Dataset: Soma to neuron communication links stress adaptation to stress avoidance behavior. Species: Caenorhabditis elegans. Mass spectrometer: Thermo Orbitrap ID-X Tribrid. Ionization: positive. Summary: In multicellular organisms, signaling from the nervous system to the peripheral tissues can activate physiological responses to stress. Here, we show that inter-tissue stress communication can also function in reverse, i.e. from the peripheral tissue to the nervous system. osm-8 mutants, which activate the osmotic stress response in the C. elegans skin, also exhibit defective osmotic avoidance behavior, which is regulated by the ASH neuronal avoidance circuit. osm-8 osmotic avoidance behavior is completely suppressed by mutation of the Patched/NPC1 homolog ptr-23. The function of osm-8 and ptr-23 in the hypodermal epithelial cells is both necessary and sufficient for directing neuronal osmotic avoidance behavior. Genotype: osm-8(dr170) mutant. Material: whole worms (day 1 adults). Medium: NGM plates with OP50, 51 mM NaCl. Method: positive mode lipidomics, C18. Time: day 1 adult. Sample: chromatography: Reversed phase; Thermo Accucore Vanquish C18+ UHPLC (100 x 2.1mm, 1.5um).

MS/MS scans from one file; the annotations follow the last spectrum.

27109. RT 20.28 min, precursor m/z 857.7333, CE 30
(109.1011; 9999) = C8H13+,(95.0857; 9892) = C7H11+,(536.4753; 9618),(412.2894; 7411)
27141. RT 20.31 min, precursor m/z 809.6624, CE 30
(809.6624; 9999) = precursor,(583.4693; 701) = C36H64NaO4+,(555.4381; 572) = C34H60NaO4+,(89.9631; 559),(561.4858; 543),(541.4219; 461) = C33H58NaO4+,(533.4541; 410),(527.4064; 327) = C32H56NaO4+,(547.4719; 315) = C35H63O4+,(519.4418; 272),(569.4490; 243),(135.1171; 191) = C10H15+,(109.1010; 187) = C8H13+,(95.0854; 157) = C7H11+,(121.1012; 130) = C9H13+,(505.4259; 117),(139.1108; 110) = C9H15O+,(149.1322; 97) = C11H17+,(97.1009; 96) = C7H13+,(683.7110; 92),(127.8707; 91),(250.7323; 84)
27205. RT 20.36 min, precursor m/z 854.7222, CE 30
(561.4874; 9999) = C36H65O4+,(95.0854; 9325) = C7H11+,(597.4874; 9159) = C39H65O4+,(559.4717; 8066) = C36H63O4+,(109.1008; 5312) = C8H13+,(585.4874; 4824) = C38H65O4+,(121.1010; 4738) = C9H13+,(535.4728; 4377) = C37H61NO+•,(135.1168; 3742) = C10H15+,(93.0696; 3723) = C7H9+,(557.4579; 3669),(97.1010; 3337) = C7H13+,(107.0853; 3227) = C8H11+,(563.5065; 2856) = C39H65NO+•,(163.1478; 2778) = C12H19+,(299.2585; 2751) = C18H35O3+,(111.1164; 2671) = C8H15+,(599.5012; 2588) = C39H67O4+,(161.1324; 2556) = C12H17+,(123.1166; 2546) = C9H15+,(149.1321; 2385) = C11H17+,(119.0856; 2323) = C9H11+,(571.4738; 2020),(105.0700; 1880) = C8H9+,(133.1014; 1842) = C10H13+,(243.2109; 1810) = C18H27+,(173.1325; 1780) = C13H17+,(131.0861; 1755) = C10H11+,(263.2383; 1649),(337.2754; 1559) = C24H35N+•,(587.5060; 1516),(287.2377; 1488),(261.2211; 1444) = C18H29O+,(533.4552; 1438) = C34H61O4+,(159.1174; 1356) = C12H15+,(137.1326; 1354) = C10H17+

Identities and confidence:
27109 (857.7333): Ion formula C53H97N2O6+; adduct and structure open. Another ion of the same compound would help confirm this. Estimated probability 0.91.
27141 (809.6624): Ion C50H90NaO6+, likely [M+Na]+ of C50H90O6; structure open.
27205 (854.7222): Ion formula C54H96NO6+; adduct and structure open.
